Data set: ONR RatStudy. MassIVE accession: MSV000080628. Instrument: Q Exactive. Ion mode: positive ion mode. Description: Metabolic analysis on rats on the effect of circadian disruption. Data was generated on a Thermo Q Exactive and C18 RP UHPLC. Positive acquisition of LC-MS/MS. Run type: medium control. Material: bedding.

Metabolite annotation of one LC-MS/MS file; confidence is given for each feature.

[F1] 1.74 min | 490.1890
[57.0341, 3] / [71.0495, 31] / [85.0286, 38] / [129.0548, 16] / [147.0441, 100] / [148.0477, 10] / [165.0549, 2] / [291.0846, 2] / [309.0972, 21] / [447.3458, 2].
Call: Ion C21H32NO12+, likely [M+NH4]+ of C21H28O12; structure open. Estimated probability 0.95.
Annotated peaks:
  71.0495 C4H7O+
  85.0286 C4H5O2+
  129.0548 C6H9O3+
  147.0441 C9H7O2+
  309.0972 C15H17O7+

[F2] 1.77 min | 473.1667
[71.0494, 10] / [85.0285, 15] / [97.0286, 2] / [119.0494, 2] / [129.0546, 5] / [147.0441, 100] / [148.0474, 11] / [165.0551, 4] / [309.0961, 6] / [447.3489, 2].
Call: Ion C21H29O12+, likely [M+H]+ of C21H28O12; structure open. Estimated probability 0.99.
Annotated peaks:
  71.0494 C4H7O+
  85.0285 C4H5O2+
  129.0546 C6H9O3+
  147.0441 C9H7O2+
  165.0551 C9H9O3+
  309.0961 C15H17O7+

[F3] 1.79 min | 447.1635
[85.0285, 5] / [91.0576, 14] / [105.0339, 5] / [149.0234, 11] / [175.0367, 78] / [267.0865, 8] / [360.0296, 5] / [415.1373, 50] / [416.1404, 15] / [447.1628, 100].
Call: Ion C21H28NaO9+, likely [M+Na]+ of C21H28O9; structure open. Estimated probability 0.95.
Annotated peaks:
  85.0285 C4H5O2+
  105.0339 C7H5O+
  149.0234 C8H5O3+
  175.0367 C8H8NaO3+
  267.0865 C13H15O6+
  415.1373 C20H24NaO8+ (loss of CH4O)
  447.1628 precursor
Chance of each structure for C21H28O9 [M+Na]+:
  COc1cc(C(OC)C(CO)Oc2ccc(C(O)C(O)CO)cc2OC)ccc1O: 0.10
  none of these: 0.90

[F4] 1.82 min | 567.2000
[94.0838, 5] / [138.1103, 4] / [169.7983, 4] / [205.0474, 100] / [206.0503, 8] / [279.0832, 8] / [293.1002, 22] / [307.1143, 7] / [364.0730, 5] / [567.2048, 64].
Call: Ion C25H36NaO13+, likely [M+Na]+ of C25H36O13; structure open. Estimated probability 0.95.
Annotated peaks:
  205.0474 C9H10NaO4+
  279.0832 C12H16NaO6+
  293.1002 C13H18NaO6+
  307.1143 C14H20NaO6+
  567.2048 precursor

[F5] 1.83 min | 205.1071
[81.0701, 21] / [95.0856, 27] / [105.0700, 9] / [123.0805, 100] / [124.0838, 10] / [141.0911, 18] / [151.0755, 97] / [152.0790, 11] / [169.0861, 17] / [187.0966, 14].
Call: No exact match. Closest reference: Hydroxysebacic acid, O=C(O)CCCCCCC(O)CC(=O)O ([M+H]+ 219.1227), shifted by -14.0157 (-CH2). So [M+H]+ of C9H16O5. Treat the relationship as a lead only.
Annotated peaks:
  81.0701 C6H9+
  95.0856 C7H11+
  105.0700 C8H9+
  123.0805 C8H11O+ (loss of CH6O4)
  141.0911 C8H13O2+ (loss of CH2O2 + H2O)
  151.0755 C9H11O2+ (loss of 3 H2O)
  169.0861 C9H13O3+ (loss of 2 H2O)
  187.0966 C9H15O4+ (loss of H2O)

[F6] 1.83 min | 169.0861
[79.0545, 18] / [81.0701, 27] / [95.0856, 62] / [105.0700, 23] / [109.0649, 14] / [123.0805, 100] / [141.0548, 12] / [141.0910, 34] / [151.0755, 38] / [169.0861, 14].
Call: Level 3: related to the [M+H]+ ion of Terrein, CCCC1CC(=O)C(=O)C1=O, with +CH2 (+14.0157 Da). So [M+H]+ of C9H12O3. The formula is firmer than the structure. May be an in-source fragment of F5.
Annotated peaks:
  79.0545 C6H7+ (loss of C3H6O3)
  81.0701 C6H9+ (loss of C3H4O3)
  95.0856 C7H11+ (loss of C2H2O3)
  105.0700 C8H9+ (loss of CH2O2 + H2O)
  109.0649 C7H9O+ (loss of C2H4O2)
  123.0805 C8H11O+ (loss of CH2O2)
  141.0910 C8H13O2+ (loss of CO)
  151.0755 C9H11O2+ (loss of H2O)
  169.0861 precursor

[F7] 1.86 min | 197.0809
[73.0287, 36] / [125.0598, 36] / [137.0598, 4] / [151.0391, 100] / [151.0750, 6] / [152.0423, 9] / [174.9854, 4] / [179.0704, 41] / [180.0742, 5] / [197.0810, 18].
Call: Composition C10H13O4+; not identified further. Likely class: Organooxygen compounds. Estimated probability 1.00.
Annotated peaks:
  73.0287 C3H5O2+
  125.0598 C7H9O2+ (loss of C3H4O2)
  137.0598 C8H9O2+ (loss of C2H4O2)
  151.0391 C8H7O3+ (loss of C2H6O)
  151.0750 C9H11O2+ (loss of CH2O2)
  179.0704 C10H11O3+ (loss of H2O)
  197.0810 precursor

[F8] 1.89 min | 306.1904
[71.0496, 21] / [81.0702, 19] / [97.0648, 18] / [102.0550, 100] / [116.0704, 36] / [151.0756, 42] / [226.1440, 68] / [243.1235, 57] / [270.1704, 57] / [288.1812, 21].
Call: Level 4: C14H27NO6 | [M+H]+.
Annotated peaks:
  71.0496 C4H7O+
  81.0702 C6H9+
  97.0648 C6H9O+
  102.0550 C4H8NO2+
  116.0704 C5H10NO2+
  151.0756 C9H11O2+
  226.1440 C12H20NO3+ (loss of C2H8O3)
  243.1235 C12H19O5+ (loss of C2H9NO)
  270.1704 C14H24NO4+ (loss of 2 H2O)
  288.1812 C14H26NO5+ (loss of H2O)

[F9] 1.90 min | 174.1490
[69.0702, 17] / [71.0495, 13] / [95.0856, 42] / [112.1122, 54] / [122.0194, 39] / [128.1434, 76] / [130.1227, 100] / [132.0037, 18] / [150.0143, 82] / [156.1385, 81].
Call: Ion C9H20NO2+, likely [M+H]+ of C9H19NO2; structure open. Estimated probability 0.90.
Annotated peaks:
  69.0702 C5H9+
  71.0495 C4H7O+
  95.0856 C7H11+ (loss of C2H9NO2)
  112.1122 C7H14N+ (loss of C2H6O2)
  128.1434 C8H18N+ (loss of CH2O2)
  130.1227 C7H16NO+ (loss of C2H4O)
  156.1385 C9H18NO+ (loss of H2O)

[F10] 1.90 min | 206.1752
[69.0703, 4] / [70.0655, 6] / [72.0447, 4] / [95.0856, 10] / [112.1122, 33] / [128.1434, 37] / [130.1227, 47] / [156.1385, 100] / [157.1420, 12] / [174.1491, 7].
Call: Ion C10H24NO3+, likely [M+H]+ of C10H23NO3; structure open. Estimated probability 0.99.
Annotated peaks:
  69.0703 C5H9+
  70.0655 C4H8N+
  72.0447 C3H6NO+
  95.0856 C7H11+
  112.1122 C7H14N+ (loss of C3H10O3)
  128.1434 C8H18N+ (loss of C2H6O3)
  130.1227 C7H16NO+ (loss of C3H8O2)
  156.1385 C9H18NO+ (loss of CH6O2)
  174.1491 C9H20NO2+ (loss of CH4O)

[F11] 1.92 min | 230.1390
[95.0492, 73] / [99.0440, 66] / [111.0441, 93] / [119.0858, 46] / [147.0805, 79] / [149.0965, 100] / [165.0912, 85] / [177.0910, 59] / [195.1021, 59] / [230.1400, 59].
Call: Ion C11H20NO4+, likely [M+NH4]+ of C11H16O4; structure open. Estimated probability 0.99.
Annotated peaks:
  95.0492 C6H7O+
  99.0440 C5H7O2+
  111.0441 C6H7O2+
  119.0858 C9H11+
  147.0805 C10H11O+ (loss of CH9NO3)
  149.0965 C10H13O+ (loss of CH7NO3)
  165.0912 C10H13O2+ (loss of CH7NO2)
  177.0910 C11H13O2+ (loss of 2 H2O + NH3)
  195.1021 C11H15O3+ (loss of H2O + NH3)
  230.1400 precursor

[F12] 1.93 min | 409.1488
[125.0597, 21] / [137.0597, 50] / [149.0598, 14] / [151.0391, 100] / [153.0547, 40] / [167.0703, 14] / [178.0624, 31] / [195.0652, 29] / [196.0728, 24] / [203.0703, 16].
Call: Ion C20H25O9+, likely [M+H]+ of C20H24O9; structure open. Estimated probability 0.98.
Annotated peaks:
  125.0597 C7H9O2+
  137.0597 C8H9O2+
  149.0598 C9H9O2+
  151.0391 C8H7O3+
  153.0547 C8H9O3+
  167.0703 C9H11O3+
  178.0624 C10H10O3+•
  195.0652 C10H11O4+
  196.0728 C10H12O4+•
  203.0703 C12H11O3+
Chance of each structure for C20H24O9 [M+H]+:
  COc1cc(C(=O)C(CO)Oc2ccc(C(O)C(O)CO)cc2OC)ccc1O (in silico): 0.14
  none of these: 0.86

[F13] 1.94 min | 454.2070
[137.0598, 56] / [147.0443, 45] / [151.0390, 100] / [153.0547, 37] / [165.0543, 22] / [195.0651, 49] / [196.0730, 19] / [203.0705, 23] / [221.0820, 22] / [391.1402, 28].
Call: Ion C22H32NO9+, likely [M+NH4]+ of C22H28O9; structure open. Estimated probability 0.92.
Annotated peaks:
  137.0598 C8H9O2+
  147.0443 C9H7O2+
  151.0390 C8H7O3+
  153.0547 C8H9O3+
  165.0543 C9H9O3+
  195.0651 C10H11O4+
  196.0730 C10H12O4+•
  203.0705 C12H11O3+
  221.0820 C12H13O4+
  391.1402 C20H23O8+ (loss of C2H9NO)

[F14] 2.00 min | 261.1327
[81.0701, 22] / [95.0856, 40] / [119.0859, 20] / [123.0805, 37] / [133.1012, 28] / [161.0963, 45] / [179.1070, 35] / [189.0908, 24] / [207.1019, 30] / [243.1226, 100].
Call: Tentative composition C12H21O6+. Estimated probability 0.83.
Annotated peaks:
  81.0701 C6H9+
  95.0856 C7H11+
  119.0859 C9H11+
  123.0805 C8H11O+
  133.1012 C10H13+
  161.0963 C11H13O+
  179.1070 C11H15O2+ (loss of CH6O4)
  189.0908 C12H13O2+ (loss of H8O4)
  207.1019 C12H15O3+ (loss of 3 H2O)
  243.1226 C12H19O5+ (loss of H2O)

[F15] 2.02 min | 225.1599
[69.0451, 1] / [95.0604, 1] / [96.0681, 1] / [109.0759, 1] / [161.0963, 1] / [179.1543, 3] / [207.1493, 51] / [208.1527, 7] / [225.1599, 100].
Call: Ion C12H21N2O2+, likely [M+H]+ of C12H20N2O2; structure open. Estimated probability 0.97.
Annotated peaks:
  179.1543 C11H19N2+ (loss of CH2O2)
  207.1493 C12H19N2O+ (loss of H2O)
  225.1599 precursor
Chance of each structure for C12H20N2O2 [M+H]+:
  8-(1-methylimidazol-2-yl)octanoic acid, Cn1ccnc1CCCCCCCC(=O)O: 0.16
  none of these: 0.84

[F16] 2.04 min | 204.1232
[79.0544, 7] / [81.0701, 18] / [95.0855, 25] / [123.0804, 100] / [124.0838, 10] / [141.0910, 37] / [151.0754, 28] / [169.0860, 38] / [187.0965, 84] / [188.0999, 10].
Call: Composition C9H18NO4+; not identified further. Estimated probability 1.00.
Annotated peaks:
  79.0544 C6H7+
  81.0701 C6H9+
  95.0855 C7H11+
  123.0804 C8H11O+ (loss of CH7NO3)
  141.0910 C8H13O2+ (loss of CH5NO2)
  151.0754 C9H11O2+ (loss of 2 H2O + NH3)
  169.0860 C9H13O3+ (loss of H2O + NH3)
  187.0965 C9H15O4+ (loss of NH3)

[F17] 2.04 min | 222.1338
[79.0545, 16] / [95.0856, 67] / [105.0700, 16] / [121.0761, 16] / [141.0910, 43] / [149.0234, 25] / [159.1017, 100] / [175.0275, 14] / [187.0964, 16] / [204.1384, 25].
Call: Composition C9H20NO5+; not identified further. Another ion of the same compound would help confirm this. Estimated probability 0.92.
Annotated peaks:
  79.0545 C6H7+
  95.0856 C7H11+
  105.0700 C8H9+
  141.0910 C8H13O2+ (loss of CH7NO3)
  159.1017 C8H15O3+ (loss of CH5NO2)
  187.0964 C9H15O4+ (loss of H2O + NH3)

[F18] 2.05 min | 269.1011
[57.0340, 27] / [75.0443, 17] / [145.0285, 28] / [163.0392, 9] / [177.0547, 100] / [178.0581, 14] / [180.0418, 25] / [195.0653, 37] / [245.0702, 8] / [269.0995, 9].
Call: Ion C13H17O6+, likely [M+H]+ of C13H16O6; structure open. Estimated probability 0.95.
Annotated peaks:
  57.0340 C3H5O+
  75.0443 C3H7O2+
  145.0285 C9H5O2+
  163.0392 C9H7O3+
  177.0547 C10H9O3+ (loss of C3H8O3)
  180.0418 C9H8O4+•
  195.0653 C10H11O4+ (loss of C3H6O2)
  269.0995 precursor
Chance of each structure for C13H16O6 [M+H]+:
  COc1cc(C=CC(=O)O)ccc1OCC(O)CO: 0.14
  none of these: 0.86

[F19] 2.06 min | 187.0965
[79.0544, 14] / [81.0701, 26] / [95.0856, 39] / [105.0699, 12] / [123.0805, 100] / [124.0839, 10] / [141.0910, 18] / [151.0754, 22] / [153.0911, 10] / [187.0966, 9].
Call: Composition C9H15O4+; not identified further. Estimated probability 1.00.
Annotated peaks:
  79.0544 C6H7+
  81.0701 C6H9+
  95.0856 C7H11+ (loss of C2H4O4)
  105.0699 C8H9+ (loss of CH6O4)
  123.0805 C8H11O+ (loss of CH2O2 + H2O)
  141.0910 C8H13O2+ (loss of CH2O2)
  151.0754 C9H11O2+ (loss of 2 H2O)
  187.0966 precursor

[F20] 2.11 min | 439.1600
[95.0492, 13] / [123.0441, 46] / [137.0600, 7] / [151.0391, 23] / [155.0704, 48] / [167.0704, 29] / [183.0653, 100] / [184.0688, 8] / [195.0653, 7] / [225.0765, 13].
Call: Ion C21H27O10+, likely [M+H]+ of C21H26O10; structure open. Estimated probability 0.98.
Annotated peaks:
  95.0492 C6H7O+
  123.0441 C7H7O2+
  137.0600 C8H9O2+
  151.0391 C8H7O3+
  155.0704 C8H11O3+
  167.0704 C9H11O3+
  183.0653 C9H11O4+
  195.0653 C10H11O4+
  225.0765 C11H13O5+
Chance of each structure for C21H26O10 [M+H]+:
  COc1cc(C(O)C(CO)Oc2c(OC)cc(C(=O)CO)cc2OC)cc(OC)c1O (in silico): 0.19
  none of these: 0.81

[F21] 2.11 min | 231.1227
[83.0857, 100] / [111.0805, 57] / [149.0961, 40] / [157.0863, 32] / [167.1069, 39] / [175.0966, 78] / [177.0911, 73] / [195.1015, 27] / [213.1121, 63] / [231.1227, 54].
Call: Ion C11H19O5+, likely [M+H]+ of C11H18O5; structure open. Estimated probability 0.77.
Annotated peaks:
  83.0857 C6H11+
  111.0805 C7H11O+
  149.0961 C10H13O+ (loss of CH6O4)
  157.0863 C8H13O3+ (loss of C3H6O2)
  167.1069 C10H15O2+ (loss of CH2O2 + H2O)
  175.0966 C8H15O4+ (loss of C3H4O)
  177.0911 C11H13O2+ (loss of 3 H2O)
  195.1015 C11H15O3+ (loss of 2 H2O)
  213.1121 C11H17O4+ (loss of H2O)
  231.1227 precursor
Chance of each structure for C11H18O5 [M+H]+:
  8-(oxiran-2-ylmethoxy)-8-oxooctanoic acid, O=C(O)CCCCCCC(=O)OCC1CO1: 0.25
  none of these: 0.75

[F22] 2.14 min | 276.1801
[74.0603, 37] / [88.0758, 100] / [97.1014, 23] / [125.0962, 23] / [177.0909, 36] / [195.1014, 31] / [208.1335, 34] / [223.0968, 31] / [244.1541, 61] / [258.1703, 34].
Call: Ion C13H26NO5+, likely [M+H]+ of C13H25NO5; structure open. Estimated probability 0.82.
Annotated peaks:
  74.0603 C3H8NO+
  88.0758 C4H10NO+
  97.1014 C7H13+
  125.0962 C8H13O+
  177.0909 C11H13O2+ (loss of C2H13NO3)
  195.1014 C11H15O3+ (loss of C2H11NO2)
  208.1335 C12H18NO2+ (loss of CH8O3)
  244.1541 C12H22NO4+ (loss of CH4O)
  258.1703 C13H24NO4+ (loss of H2O)

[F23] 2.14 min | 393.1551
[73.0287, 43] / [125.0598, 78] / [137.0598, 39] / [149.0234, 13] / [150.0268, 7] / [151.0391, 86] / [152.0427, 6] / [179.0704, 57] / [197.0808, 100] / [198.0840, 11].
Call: Composition C20H25O8+; not identified further. Likely class: Organooxygen compounds. Estimated probability 1.00.
Annotated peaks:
  73.0287 C3H5O2+
  125.0598 C7H9O2+
  137.0598 C8H9O2+
  149.0234 C8H5O3+
  151.0391 C8H7O3+
  179.0704 C10H11O3+
  197.0808 C10H13O4+

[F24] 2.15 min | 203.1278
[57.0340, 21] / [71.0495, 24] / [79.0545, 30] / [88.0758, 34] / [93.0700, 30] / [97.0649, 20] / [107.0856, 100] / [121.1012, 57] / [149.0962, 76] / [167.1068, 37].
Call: Ion C10H19O4+, likely [M+H]+ of C10H18O4; structure open. Estimated probability 0.95.
Annotated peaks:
  57.0340 C3H5O+
  71.0495 C4H7O+
  79.0545 C6H7+
  93.0700 C7H9+
  97.0649 C6H9O+
  107.0856 C8H11+ (loss of C2H8O4)
  121.1012 C9H13+ (loss of CH6O4)
  149.0962 C10H13O+ (loss of 3 H2O)
  167.1068 C10H15O2+ (loss of 2 H2O)

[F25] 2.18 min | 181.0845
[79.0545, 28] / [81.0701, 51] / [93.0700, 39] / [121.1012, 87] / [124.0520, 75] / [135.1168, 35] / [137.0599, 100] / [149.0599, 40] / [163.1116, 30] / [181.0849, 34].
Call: Composition C10H13O3+; not identified further. Estimated probability 0.99.
Annotated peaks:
  79.0545 C6H7+
  81.0701 C6H9+
  93.0700 C7H9+ (loss of C3H4O3)
  124.0520 C7H8O2+•
  137.0599 C8H9O2+ (loss of C2H4O)
  149.0599 C9H9O2+ (loss of CH4O)
  181.0849 precursor

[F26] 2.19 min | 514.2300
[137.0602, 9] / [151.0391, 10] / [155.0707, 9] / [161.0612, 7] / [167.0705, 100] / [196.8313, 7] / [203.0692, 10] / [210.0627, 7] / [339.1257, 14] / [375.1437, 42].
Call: Ion C24H36NO11+, likely [M+NH4]+ of C24H32O11; structure open. Estimated probability 0.95.
Annotated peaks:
  137.0602 C8H9O2+
  151.0391 C8H7O3+
  155.0707 C8H11O3+
  167.0705 C9H11O3+
  203.0692 C12H11O3+

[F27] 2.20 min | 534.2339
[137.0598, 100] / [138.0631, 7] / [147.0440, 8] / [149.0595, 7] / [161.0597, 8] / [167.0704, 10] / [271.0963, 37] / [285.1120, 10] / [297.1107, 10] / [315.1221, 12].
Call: Ion C27H36NO10+, likely [M+NH4]+ of C27H32O10; structure open. Estimated probability 0.98.
Annotated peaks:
  137.0598 C8H9O2+
  147.0440 C9H7O2+
  149.0595 C9H9O2+
  161.0597 C10H9O2+
  167.0704 C9H11O3+
  271.0963 C16H15O4+
  285.1120 C17H17O4+
  297.1107 C18H17O4+
  315.1221 C18H19O5+
Chance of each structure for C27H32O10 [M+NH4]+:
  COc1cc(C(O)C(CO)Oc2ccc(C(O)C(CO)c3ccc(O)c(OC)c3)cc2OC)ccc1O: 0.44
  COc1cc(C(O)C(CO)Oc2ccc(C(O)C(CO)Oc3ccccc3OC)cc2OC)ccc1O: 0.06
  none of these: 0.50

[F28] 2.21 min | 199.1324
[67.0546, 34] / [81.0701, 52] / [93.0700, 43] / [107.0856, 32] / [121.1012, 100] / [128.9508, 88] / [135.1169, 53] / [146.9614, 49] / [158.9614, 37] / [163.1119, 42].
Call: Composition C11H19O3+; not identified further. Another ion of the same compound would help confirm this. Estimated probability 0.96.
Annotated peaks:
  67.0546 C5H7+
  81.0701 C6H9+
  93.0700 C7H9+
  107.0856 C8H11+ (loss of C3H8O3)
  121.1012 C9H13+ (loss of C2H6O3)
  135.1169 C10H15+ (loss of CH2O2 + H2O)
  163.1119 C11H15O+ (loss of 2 H2O)

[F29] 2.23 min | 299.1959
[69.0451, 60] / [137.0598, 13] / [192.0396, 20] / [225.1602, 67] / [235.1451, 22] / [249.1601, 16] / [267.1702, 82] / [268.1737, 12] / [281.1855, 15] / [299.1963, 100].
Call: Tentative composition C15H27N2O4+. Estimated probability 0.83.
Annotated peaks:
  69.0451 C3H5N2+
  137.0598 C8H9O2+
  225.1602 C12H21N2O2+ (loss of C3H6O2)
  235.1451 C13H19N2O2+ (loss of C2H8O2)
  249.1601 C14H21N2O2+ (loss of CH6O2)
  267.1702 C14H23N2O3+ (loss of CH4O)
  281.1855 C15H25N2O3+ (loss of H2O)
  299.1963 precursor

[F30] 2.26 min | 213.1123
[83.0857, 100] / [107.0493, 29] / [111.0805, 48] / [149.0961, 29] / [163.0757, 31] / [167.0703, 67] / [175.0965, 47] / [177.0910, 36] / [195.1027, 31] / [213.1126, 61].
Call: Composition C11H17O4+; not identified further. Estimated probability 1.00.
Annotated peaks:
  83.0857 C6H11+
  107.0493 C7H7O+
  111.0805 C7H11O+
  149.0961 C10H13O+ (loss of CH2O2 + H2O)
  163.0757 C10H11O2+ (loss of CH6O2)
  167.0703 C9H11O3+ (loss of C2H6O)
  175.0965 C8H15O4+ (loss of C3H2)
  177.0910 C11H13O2+ (loss of 2 H2O)
  195.1027 C11H15O3+ (loss of H2O)
  213.1126 precursor

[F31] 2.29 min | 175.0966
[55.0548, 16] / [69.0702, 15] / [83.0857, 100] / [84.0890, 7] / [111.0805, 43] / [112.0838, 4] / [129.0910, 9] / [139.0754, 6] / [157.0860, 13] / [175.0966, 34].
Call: Composition C8H15O4+; not identified further. Estimated probability 1.00.
Annotated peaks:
  55.0548 C4H7+
  69.0702 C5H9+
  83.0857 C6H11+ (loss of C2H4O4)
  111.0805 C7H11O+ (loss of CH2O2 + H2O)
  129.0910 C7H13O2+ (loss of CH2O2)
  139.0754 C8H11O2+ (loss of 2 H2O)
  157.0860 C8H13O3+ (loss of H2O)
  175.0966 precursor

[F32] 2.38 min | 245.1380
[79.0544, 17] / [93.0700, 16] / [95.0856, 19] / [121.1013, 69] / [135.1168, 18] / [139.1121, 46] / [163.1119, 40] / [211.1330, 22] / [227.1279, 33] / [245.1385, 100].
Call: Composition C12H21O5+; not identified further. Estimated probability 1.00.
Annotated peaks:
  79.0544 C6H7+
  93.0700 C7H9+
  95.0856 C7H11+
  121.1013 C9H13+
  135.1168 C10H15+
  139.1121 C9H15O+
  163.1119 C11H15O+ (loss of CH6O4)
  227.1279 C12H19O4+ (loss of H2O)
  245.1385 precursor

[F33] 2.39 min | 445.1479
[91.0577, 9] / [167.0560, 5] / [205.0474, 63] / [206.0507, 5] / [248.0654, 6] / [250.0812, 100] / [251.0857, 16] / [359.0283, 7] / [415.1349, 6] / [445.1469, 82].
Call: Ion C21H26NaO9+, likely [M+Na]+ of C21H26O9; structure open. Estimated probability 0.92.
Annotated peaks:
  167.0560 C5H11O6+
  205.0474 C9H10NaO4+
  250.0812 C11H15NaO5+•
  415.1349 C20H24NaO8+ (loss of CH2O)
  445.1469 precursor
Chance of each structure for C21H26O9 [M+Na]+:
  COc1cc(C(=O)C(CO)Oc2c(OC)cc(CC(O)CO)cc2OC)ccc1O (in silico): 0.11
  COc1cc(C(=O)C(CO)Oc2c(OC)cc(C(O)CCO)cc2OC)ccc1O (in silico): 0.05
  none of these: 0.84

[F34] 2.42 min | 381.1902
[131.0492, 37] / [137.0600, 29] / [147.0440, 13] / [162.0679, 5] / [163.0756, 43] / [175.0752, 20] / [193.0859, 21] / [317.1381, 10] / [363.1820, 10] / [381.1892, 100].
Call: Tentative composition C20H29O7+. Estimated probability 0.66.
Annotated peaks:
  131.0492 C9H7O+
  137.0600 C8H9O2+
  147.0440 C9H7O2+
  162.0679 C10H10O2+•
  163.0756 C10H11O2+
  175.0752 C11H11O2+
  193.0859 C11H13O3+
  317.1381 C18H21O5+ (loss of C2H8O2)
  363.1820 C20H27O6+ (loss of H2O)
  381.1892 precursor

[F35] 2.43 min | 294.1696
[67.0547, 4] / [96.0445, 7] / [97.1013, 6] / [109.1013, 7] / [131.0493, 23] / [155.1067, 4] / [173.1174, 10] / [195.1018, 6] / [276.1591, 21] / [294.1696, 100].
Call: Composition C16H24NO4+; not identified further. Estimated probability 0.99.
Annotated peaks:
  67.0547 C5H7+
  96.0445 C5H6NO+
  97.1013 C7H13+
  109.1013 C8H13+
  131.0493 C9H7O+
  155.1067 C9H15O2+
  173.1174 C9H17O3+
  195.1018 C11H15O3+ (loss of C5H9NO)
  276.1591 C16H22NO3+ (loss of H2O)
  294.1696 precursor

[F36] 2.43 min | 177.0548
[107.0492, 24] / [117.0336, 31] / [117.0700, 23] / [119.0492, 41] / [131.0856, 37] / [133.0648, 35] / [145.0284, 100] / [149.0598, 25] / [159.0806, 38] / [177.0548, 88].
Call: Ion C10H9O3+, likely [M+H]+ of C10H8O3; structure open. Estimated probability 0.90.
Annotated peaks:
  107.0492 C7H7O+ (loss of C3H2O2)
  117.0336 C8H5O+ (loss of C2H4O2)
  119.0492 C8H7O+ (loss of C2H2O2)
  133.0648 C9H9O+ (loss of CO2)
  145.0284 C9H5O2+ (loss of CH4O)
  149.0598 C9H9O2+ (loss of CO)
  177.0548 precursor

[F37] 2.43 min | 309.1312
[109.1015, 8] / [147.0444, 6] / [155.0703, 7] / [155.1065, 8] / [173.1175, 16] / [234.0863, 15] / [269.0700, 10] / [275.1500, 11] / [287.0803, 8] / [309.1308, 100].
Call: Ion C14H22NaO6+, likely [M+Na]+ of C14H22O6; structure open. Estimated probability 0.96.
Annotated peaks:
  109.1015 C8H13+
  147.0444 C9H7O2+
  155.0703 C8H11O3+
  155.1065 C9H15O2+
  173.1175 C9H17O3+
  234.0863 C11H15NaO4+•
  309.1308 precursor

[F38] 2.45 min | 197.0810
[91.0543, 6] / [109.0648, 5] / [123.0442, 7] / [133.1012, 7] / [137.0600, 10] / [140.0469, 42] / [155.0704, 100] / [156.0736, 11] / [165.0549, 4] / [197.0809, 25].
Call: Tentative: 3',5'-Dimethoxy-4'-hydroxyacetophenone (C10H12O4, [M+H]+), COc1cc(C(C)=O)cc(OC)c1O, or a close isomer. The isomer COc1cc(O)c(C(C)=O)cc1OC fits about as well.
Annotated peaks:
  91.0543 C7H7+
  109.0648 C7H9O+ (loss of C3H4O3)
  123.0442 C7H7O2+ (loss of C3H6O2)
  140.0469 C7H8O3+•
  155.0704 C8H11O3+ (loss of C2H2O)
  197.0809 precursor
